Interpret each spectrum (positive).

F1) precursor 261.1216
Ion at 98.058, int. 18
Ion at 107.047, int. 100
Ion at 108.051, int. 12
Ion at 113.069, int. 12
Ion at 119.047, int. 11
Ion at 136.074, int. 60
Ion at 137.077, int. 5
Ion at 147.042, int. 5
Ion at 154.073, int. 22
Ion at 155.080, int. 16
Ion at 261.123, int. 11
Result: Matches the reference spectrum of cyclo(tyrosyl-prolyl). Formula C14H16N2O3, ion [M+H]+, structure O=C1NC(Cc2ccc(O)cc2)C(=O)N2CCCC12. Observed at 2.2 min.
Peaks: 261.123 C14H17N2O3+ precursor; 155.080 C7H11N2O2+ loss of C7H6O; 147.042 C9H7O2+ loss of C5H10N2O; 136.074 C8H10NO+ tyrosine immonium; 119.047 C8H7O+ loss of C6H10N2O2; 113.069 C5H9N2O+ loss of C9H8O2; 107.047 C7H7O+ hydroxybenzyl; 98.058 C5H8NO+ loss of C9H9NO2

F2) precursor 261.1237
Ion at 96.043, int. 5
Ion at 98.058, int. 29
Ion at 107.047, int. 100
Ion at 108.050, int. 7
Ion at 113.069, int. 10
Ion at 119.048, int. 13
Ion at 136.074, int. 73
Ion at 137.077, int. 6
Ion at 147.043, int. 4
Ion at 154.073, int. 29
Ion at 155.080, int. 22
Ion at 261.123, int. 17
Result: Putatively cyclo(tyrosyl-prolyl) (C14H16N2O3, [M+H]+): O=C1NC(Cc2ccc(O)cc2)C(=O)N2CCCC12. Observed at 2.3 min.
Peaks: 261.123 C14H17N2O3+ precursor; 155.080 C7H11N2O2+ loss of C7H6O; 147.043 C9H7O2+ loss of C5H10N2O; 136.074 C8H10NO+ tyrosine immonium; 119.048 C8H7O+ loss of C6H10N2O2; 113.069 C5H9N2O+ loss of C9H8O2; 107.047 C7H7O+ hydroxybenzyl; 98.058 C5H8NO+ loss of C9H9NO2

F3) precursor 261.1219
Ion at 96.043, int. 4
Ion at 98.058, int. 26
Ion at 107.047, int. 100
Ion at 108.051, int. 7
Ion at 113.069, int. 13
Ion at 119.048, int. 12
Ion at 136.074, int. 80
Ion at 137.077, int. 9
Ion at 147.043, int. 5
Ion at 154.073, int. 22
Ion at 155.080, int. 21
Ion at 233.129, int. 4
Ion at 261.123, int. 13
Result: Neutral formula C14H16N2O3 ([M+H]+); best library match cyclo(tyrosyl-prolyl), SMILES O=C1NC(Cc2ccc(O)cc2)C(=O)N2CCCC12. Observed at 2.3 min.
Peaks: 261.123 C14H17N2O3+ precursor; 233.129 C13H17N2O2+ loss of CO; 155.080 C7H11N2O2+ loss of C7H6O; 147.043 C9H7O2+ loss of C5H10N2O; 136.074 C8H10NO+ tyrosine immonium; 119.048 C8H7O+ loss of C6H10N2O2; 113.069 C5H9N2O+ loss of C9H8O2; 107.047 C7H7O+ hydroxybenzyl; 98.058 C5H8NO+ loss of C9H9NO2

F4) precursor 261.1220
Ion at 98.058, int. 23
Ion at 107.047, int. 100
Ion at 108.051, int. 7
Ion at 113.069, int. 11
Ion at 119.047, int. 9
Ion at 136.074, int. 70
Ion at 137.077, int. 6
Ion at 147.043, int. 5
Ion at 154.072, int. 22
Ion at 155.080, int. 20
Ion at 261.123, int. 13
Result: [M+H]+, C14H16N2O3, O=C1NC(Cc2ccc(O)cc2)C(=O)N2CCCC12, cyclo(tyrosyl-prolyl) [level 2]. Observed at 2.4 min.
Peaks: 261.123 C14H17N2O3+ precursor; 155.080 C7H11N2O2+ loss of C7H6O; 147.043 C9H7O2+ loss of C5H10N2O; 136.074 C8H10NO+ tyrosine immonium; 119.047 C8H7O+ loss of C6H10N2O2; 113.069 C5H9N2O+ loss of C9H8O2; 107.047 C7H7O+ hydroxybenzyl; 98.058 C5H8NO+ loss of C9H9NO2

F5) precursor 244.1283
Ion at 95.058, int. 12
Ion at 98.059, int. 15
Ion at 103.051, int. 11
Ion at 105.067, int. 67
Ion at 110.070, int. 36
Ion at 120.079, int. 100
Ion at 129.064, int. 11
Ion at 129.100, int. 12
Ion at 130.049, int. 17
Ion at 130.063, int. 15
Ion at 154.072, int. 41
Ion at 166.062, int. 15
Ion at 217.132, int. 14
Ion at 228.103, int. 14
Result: The ion is C10H18N3O4+. May be an in-source fragment. Observed at 3.6 min.
Peaks: 130.063 C9H8N+ loss of CH10N2O4; 130.049 C5H8NO3+ loss of C5H10N2O; 129.100 C6H13N2O+ loss of C4H5NO3; 129.064 C5H9N2O2+ loss of C5H9NO2; 120.079 C8H10N+ loss of C2H8N2O4; 110.070 C5H8N3+ loss of C5H10O4; 105.067 C8H9+ loss of C2H9N3O4; 103.051 C3H7N2O2+ loss of C7H11NO2; 98.059 C5H8NO+ loss of C5H10N2O3; 95.058 C5H7N2+ loss of C5H11NO4

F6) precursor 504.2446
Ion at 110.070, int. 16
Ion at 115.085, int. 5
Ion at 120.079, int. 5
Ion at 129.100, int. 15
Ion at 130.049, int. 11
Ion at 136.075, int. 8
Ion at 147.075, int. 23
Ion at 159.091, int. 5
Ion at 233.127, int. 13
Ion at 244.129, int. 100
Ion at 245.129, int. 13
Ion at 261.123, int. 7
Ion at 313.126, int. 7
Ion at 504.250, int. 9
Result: Ion C24H34N5O7+, likely [M+H]+ of C24H33N5O7; structure open. Class: Polypeptides. Observed at 3.9 min.
Peaks: 245.129 C19H17+; 233.127 C13H17N2O2+; 159.091 C10H11N2+; 147.075 C5H11N2O3+; 136.075 C8H10NO+; 130.049 C5H8NO3+; 129.100 C6H13N2O+; 120.079 C8H10N+; 115.085 C5H11N2O+; 110.070 C5H8N3+
Ranked candidates for C24H33N5O7 [M+H]+: 0.21 NC(=O)CCC(NC(=O)C1CCCN1C(=O)C(Cc1ccc(O)cc1)NC(=O)C1CCCN1)C(=O)O (in silico); 0.79 none of these

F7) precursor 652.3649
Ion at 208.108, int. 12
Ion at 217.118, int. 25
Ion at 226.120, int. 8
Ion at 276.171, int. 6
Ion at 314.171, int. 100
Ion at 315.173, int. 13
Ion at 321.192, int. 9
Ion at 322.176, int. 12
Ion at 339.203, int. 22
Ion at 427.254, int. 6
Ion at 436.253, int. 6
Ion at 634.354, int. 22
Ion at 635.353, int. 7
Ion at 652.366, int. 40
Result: Ion C30H50N7O9+, likely [M+H]+ of C30H49N7O9; structure open. Observed at 3.9 min.
Peaks: 652.366 C30H50N7O9+ precursor; 634.354 C30H48N7O8+ loss of H2O; 276.171 C20H22N+; 226.120 C15H16NO+
Ranked candidates for C30H49N7O9 [M+H]+: 0.16 CC(C)CC(NC(=O)C1CCCN1C(=O)C(N)CCC(N)=O)C(=O)N1CCCC1C(=O)N1CCCC1C(=O)NC(C(=O)O)C(C)O (in silico); 0.84 none of these

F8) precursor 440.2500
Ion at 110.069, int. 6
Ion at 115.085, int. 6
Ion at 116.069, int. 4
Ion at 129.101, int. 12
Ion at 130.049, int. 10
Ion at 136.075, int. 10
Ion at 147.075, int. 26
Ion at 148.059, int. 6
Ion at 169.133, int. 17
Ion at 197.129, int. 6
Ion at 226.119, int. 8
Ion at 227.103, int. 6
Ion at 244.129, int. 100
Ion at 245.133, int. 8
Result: Ion C20H34N5O6+, likely [M+H]+ of C20H33N5O6; structure open. Class: Polypeptides. Observed at 4.5 min.
Peaks: 197.129 C15H17+; 169.133 C9H17N2O+; 147.075 C5H11N2O3+; 136.075 C8H10NO+; 130.049 C5H8NO3+; 129.101 C6H13N2O+; 116.069 C5H10NO2+; 115.085 C5H11N2O+; 110.069 C5H8N3+
Ranked candidates for C20H33N5O6 [M+H]+: 0.21 CC(C)C(NC(=O)C1CCCN1)C(=O)N1CCCC1C(=O)NC(CCC(N)=O)C(=O)O (in silico); 0.79 none of these

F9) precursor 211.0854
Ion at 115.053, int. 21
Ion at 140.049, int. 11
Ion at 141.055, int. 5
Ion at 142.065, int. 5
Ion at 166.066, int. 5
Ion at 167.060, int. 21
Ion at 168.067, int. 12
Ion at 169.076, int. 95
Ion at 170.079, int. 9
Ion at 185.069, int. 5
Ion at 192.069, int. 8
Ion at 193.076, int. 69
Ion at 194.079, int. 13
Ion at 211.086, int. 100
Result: [M+H]+ of C13H10N2O. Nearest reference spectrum 1-acetyl beta carboline, CC(=O)c1nccc2c1[nH]c1ccccc12; the fit is partial, so an isomer is as likely. Observed at 7.1 min.
Peaks: 211.086 C13H11N2O+ precursor; 193.076 C13H9N2+ loss of H2O; 185.069 C11H9N2O+ loss of C2H2; 169.076 C11H9N2+ loss of C2H2O; 167.060 C11H7N2+ loss of C2H4O

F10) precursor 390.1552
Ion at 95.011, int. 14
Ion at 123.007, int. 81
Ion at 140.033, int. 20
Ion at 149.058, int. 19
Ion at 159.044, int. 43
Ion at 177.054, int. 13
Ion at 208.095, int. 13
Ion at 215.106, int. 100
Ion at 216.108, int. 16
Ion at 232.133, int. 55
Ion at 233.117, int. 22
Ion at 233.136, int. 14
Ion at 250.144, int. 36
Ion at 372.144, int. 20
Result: Ion C20H24NO7+, likely [M+H]+ of C20H23NO7; structure open. Observed at 7.2 min.
Peaks: 372.144 C20H22NO6+ loss of H2O; 233.117 C14H17O3+ loss of C6H7NO4; 232.133 C14H18NO2+ loss of C6H6O5; 215.106 C14H15O2+ loss of C6H9NO5; 208.095 C11H14NO3+ loss of C9H10O4; 177.054 C10H9O3+; 159.044 C10H7O2+; 149.058 C9H9O2+; 140.033 C6H6NO3+; 95.011 C5H3O2+
Ranked candidates for C20H23NO7 [M+H]+: 0.24 AI-77-F, CC(C)CC(NC(=O)C(O)C1C=CC(=O)O1)C1Cc2cccc(O)c2C(=O)O1; 0.03 CC(C)CC(NC(=O)C=C1C=CC(=O)O1)C(O)Cc1cccc(O)c1C(=O)O (in silico); 0.73 none of these

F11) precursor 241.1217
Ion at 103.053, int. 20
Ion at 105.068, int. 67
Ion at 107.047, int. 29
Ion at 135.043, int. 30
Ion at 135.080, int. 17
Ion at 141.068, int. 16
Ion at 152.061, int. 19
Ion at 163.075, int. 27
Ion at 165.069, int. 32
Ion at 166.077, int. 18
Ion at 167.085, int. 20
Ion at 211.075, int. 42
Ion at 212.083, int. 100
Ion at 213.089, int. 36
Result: Level 4: C16H17O2+. Observed at 7.9 min.
Peaks: 211.075 C14H11O2+ loss of C2H6; 167.085 C13H11+ loss of C3H6O2; 165.069 C13H9+ loss of C3H8O2; 163.075 C10H11O2+ loss of C6H6; 141.068 C11H9+ loss of C5H8O2; 135.080 C9H11O+ loss of C7H6O; 135.043 C8H7O2+ loss of C8H10; 107.047 C7H7O+ loss of C9H10O; 105.068 C8H9+ loss of C8H8O2; 103.053 C8H7+ loss of C8H10O2

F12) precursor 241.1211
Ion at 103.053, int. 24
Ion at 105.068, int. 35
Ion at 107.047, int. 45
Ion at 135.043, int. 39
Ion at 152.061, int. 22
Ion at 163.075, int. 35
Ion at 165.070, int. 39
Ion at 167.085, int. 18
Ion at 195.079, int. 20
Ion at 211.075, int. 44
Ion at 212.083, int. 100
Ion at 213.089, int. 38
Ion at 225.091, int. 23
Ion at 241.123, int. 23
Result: Precursor ion composition C16H17O2+; no structure assigned. Observed at 7.9 min.
Peaks: 241.123 C16H17O2+ precursor; 225.091 C15H13O2+ loss of CH4; 211.075 C14H11O2+ loss of C2H6; 195.079 C14H11O+ loss of C2H6O; 167.085 C13H11+ loss of C3H6O2; 163.075 C10H11O2+ loss of C6H6; 135.043 C8H7O2+ loss of C8H10; 107.047 C7H7O+ loss of C9H10O; 105.068 C8H9+ loss of C8H8O2; 103.053 C8H7+ loss of C8H10O2

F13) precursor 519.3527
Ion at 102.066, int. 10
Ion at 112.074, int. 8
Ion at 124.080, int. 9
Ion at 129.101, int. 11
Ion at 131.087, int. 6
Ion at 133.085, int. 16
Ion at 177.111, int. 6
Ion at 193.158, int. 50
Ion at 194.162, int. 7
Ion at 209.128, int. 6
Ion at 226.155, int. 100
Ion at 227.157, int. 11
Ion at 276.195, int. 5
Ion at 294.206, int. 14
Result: Ion C28H47N4O5+, likely [M+H]+ of C28H46N4O5; structure open. Observed at 9.0 min.
Peaks: 276.195 C17H26NO2+; 193.158 C13H21O+; 129.101 C6H13N2O+; 112.074 C6H10NO+; 102.066 C3H8N3O+
Ranked candidates: 0.43 CC(C)CCCCCC=CC=CC(=O)NC(C(=O)NC1CCCCNC(=O)C=CC(C)NC1=O)C(C)O as [M+H]+; 0.06 CC(C)CCCCCC=CC=CC(=O)NC(C(=O)NC1CC(O)CCNC(=O)CCC(C)NC1=O)C(C)O as [M+H-H2O]+; 0.51 none of these

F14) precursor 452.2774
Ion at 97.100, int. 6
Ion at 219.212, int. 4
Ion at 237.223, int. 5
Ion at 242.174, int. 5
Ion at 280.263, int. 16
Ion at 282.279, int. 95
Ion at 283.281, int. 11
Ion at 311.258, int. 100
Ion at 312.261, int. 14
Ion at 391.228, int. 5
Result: Lipid: LPE 16:1 (C21H42NO7P, [M+H]+). Observed at 9.6 min.
Peaks: 311.258 C19H35O3+ loss of C2H8NO4P; 282.279 C18H36NO+ loss of C3H7O6P; 280.263 C18H34NO+ loss of C3H9O6P; 242.174 C13H24NO3+; 97.100 C7H13+

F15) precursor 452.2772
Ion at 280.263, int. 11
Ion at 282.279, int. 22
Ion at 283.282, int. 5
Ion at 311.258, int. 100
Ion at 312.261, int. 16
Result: Lipid: LPE 16:1 (C21H42NO7P, [M+H]+). Observed at 9.6 min.
Peaks: 311.258 C19H35O3+ loss of C2H8NO4P; 282.279 C18H36NO+ loss of C3H7O6P; 280.263 C18H34NO+ loss of C3H9O6P

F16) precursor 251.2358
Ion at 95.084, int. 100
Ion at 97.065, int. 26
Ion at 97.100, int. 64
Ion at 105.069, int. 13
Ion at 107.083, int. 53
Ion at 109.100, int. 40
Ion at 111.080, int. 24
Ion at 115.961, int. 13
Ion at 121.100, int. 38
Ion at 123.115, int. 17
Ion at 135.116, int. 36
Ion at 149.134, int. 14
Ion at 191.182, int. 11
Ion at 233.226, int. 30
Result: The ion is C17H31O+. Observed at 10.5 min.
Peaks: 233.226 C17H29+ loss of H2O; 135.116 C10H15+ loss of C7H16O; 123.115 C9H15+ loss of C8H16O; 121.100 C9H13+ loss of C8H18O; 111.080 C7H11O+ loss of C10H20; 109.100 C8H13+ loss of C9H18O; 107.083 C8H11+ loss of C9H20O; 105.069 C8H9+ loss of C9H22O; 97.100 C7H13+ loss of C10H18O; 97.065 C6H9O+ loss of C11H22; 95.084 C7H11+ loss of C10H20O

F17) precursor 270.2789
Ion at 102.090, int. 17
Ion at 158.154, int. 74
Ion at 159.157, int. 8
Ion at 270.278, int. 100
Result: Ion C17H36NO+, likely [M+H]+ of C17H35NO; structure open. Observed at 11.2 min.
Peaks: 270.278 C17H36NO+ precursor; 158.154 C9H20NO+ loss of C8H16; 102.090 C5H12NO+ loss of C12H24
Ranked candidates for C17H35NO [M+H]+: 0.14 N-octylnonanamide, CCCCCCCCNC(=O)CCCCCCCC; 0.09 N-(2-ethylhexyl)-3,5,5-trimethylhexanamide, CCCCC(CC)CNC(=O)CC(C)CC(C)(C)C; 0.06 7-methyl-N-octyloctanamide, CCCCCCCCNC(=O)CCCCCC(C)C; 0.71 none of these

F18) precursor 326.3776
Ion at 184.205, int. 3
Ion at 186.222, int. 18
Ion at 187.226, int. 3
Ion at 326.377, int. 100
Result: [M]+ of C22H48N: Didecyl-dimethylammonium, CCCCCCCCCC[N+](C)(C)CCCCCCCCCC, or an isomer much like it. Observed at 11.9 min.
Peaks: 326.377 C22H48N+ precursor; 186.222 C12H28N+ loss of C10H20; 184.205 C12H26N+ loss of C10H22
Ranked candidates for C22H48N [M]+: 0.96 Didecyl-dimethylammonium, CCCCCCCCCC[N+](C)(C)CCCCCCCCCC; 0.04 none of these

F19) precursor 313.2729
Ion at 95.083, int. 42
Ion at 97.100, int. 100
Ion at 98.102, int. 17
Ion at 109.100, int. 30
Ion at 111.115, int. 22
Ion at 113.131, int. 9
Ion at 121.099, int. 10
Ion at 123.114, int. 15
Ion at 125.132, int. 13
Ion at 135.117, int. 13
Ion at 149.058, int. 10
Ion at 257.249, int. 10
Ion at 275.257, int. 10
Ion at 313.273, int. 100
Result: The ion is C19H37O3+. Observed at 12.4 min.
Peaks: 313.273 C19H37O3+ precursor; 275.257 C16H35O3+ loss of C3H2; 135.117 C10H15+ loss of C9H22O3; 125.132 C9H17+ loss of C10H20O3; 123.114 C9H15+ loss of C10H22O3; 121.099 C9H13+ loss of C10H24O3; 113.131 C8H17+; 111.115 C8H15+; 109.100 C8H13+; 97.100 C7H13+; 95.083 C7H11+

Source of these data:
Species: Photorhabdus
MS platform: impact
Preparation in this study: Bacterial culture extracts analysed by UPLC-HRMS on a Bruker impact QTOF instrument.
Project: Xenorhabdus Photorhabdus GoetheUni
Repository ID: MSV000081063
